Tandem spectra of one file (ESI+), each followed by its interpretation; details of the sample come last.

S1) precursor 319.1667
<86.094, 8>
<134.061, 9> (C8H8NO+)
<148.075, 52> (C9H10NO+)
<166.087, 100> (C9H12NO2+)
<167.090, 10>
<176.072, 8>
<194.050, 9>
<194.083, 59>
<195.088, 11>
<273.160, 17> (C16H21N2O2+)
<291.169, 12> (C16H23N2O3+)
<301.156, 81> (C17H21N2O3+)
<304.121, 8>
<319.165, 91> (C17H23N2O4+ (precursor))
Best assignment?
Ion C17H23N2O4+, likely [M+H]+ of C17H22N2O4; structure open. RT = 218 s

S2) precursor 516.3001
<84.079, 9>
<86.095, 15>
<126.023, 19> (C2H8NO3S+)
<136.077, 6>
<159.116, 7>
<187.147, 6>
<337.254, 12>
<462.267, 54> (C26H40NO4S+)
<463.278, 10>
<480.280, 100> (C26H42NO5S+)
<481.284, 29>
<482.280, 6>
<498.288, 15> (C26H44NO6S+)
<514.257, 6>
Annotation?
[M+H]+ of C26H45NO7S. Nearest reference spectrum taurohyocholic acid, CC(CCC(=O)NCCS(=O)(=O)O)C1CCC2C3C(O)C(O)C4CC(O)CCC4(C)C3CCC12C; the fit is partial, so an isomer is as likely. Belongs to Lipids and lipid-like molecules > Steroids and steroid derivatives. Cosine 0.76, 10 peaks. RT = 236 s

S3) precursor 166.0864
<84.960, 26>
<109.099, 8>
<120.081, 100> (C8H10N+)
<121.087, 10>
<122.091, 9>
<123.043, 9> (C7H7O2+)
<124.049, 10>
<125.078, 9>
<125.979, 9>
<131.024, 12>
<150.061, 8>
<162.015, 6>
<164.074, 10>
<166.086, 66> (C9H12NO2+ (precursor))
What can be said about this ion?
Ion C9H12NO2+, likely [M+H]+ of C9H11NO2; structure open. RT = 242 s.
Candidates for C9H11NO2 [M+H]+, with the chance of each: Phenylalanine, NC(Cc1ccccc1)C(=O)O: 0.15 | other: 0.85

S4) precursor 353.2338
<101.059, 18> (C5H9O2+)
<111.044, 16> (C6H7O2+)
<119.086, 6> (C9H11+)
<129.054, 18> (C6H9O3+)
<157.103, 6>
<173.133, 7> (C13H17+)
<181.085, 11> (C10H13O3+)
<189.165, 9> (C14H21+)
<191.146, 7>
<317.212, 38> (C20H29O3+)
<318.214, 10>
<335.222, 28> (C20H31O4+)
<336.221, 8>
<353.234, 100> (C20H33O5+ (precursor))
Best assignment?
Composition C20H33O5+; not identified further. RT = 251 s

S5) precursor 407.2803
<133.100, 12> (C10H13+)
<159.118, 13>
<211.150, 19>
<271.171, 14>
<335.236, 29> (C24H31O+)
<353.247, 79> (C24H33O2+)
<354.253, 16>
<369.249, 15>
<371.260, 100> (C24H35O3+)
<372.263, 16>
<387.253, 22>
<389.268, 23> (C24H37O4+)
<405.278, 13>
<407.277, 17> (C24H39O5+ (precursor))
Identity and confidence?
Composition C24H39O5+; not identified further. Class: Steroids and steroid derivatives. RT = 257 s

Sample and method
Organism or sample type: Mus musculus
MS platform: maXis
Preparation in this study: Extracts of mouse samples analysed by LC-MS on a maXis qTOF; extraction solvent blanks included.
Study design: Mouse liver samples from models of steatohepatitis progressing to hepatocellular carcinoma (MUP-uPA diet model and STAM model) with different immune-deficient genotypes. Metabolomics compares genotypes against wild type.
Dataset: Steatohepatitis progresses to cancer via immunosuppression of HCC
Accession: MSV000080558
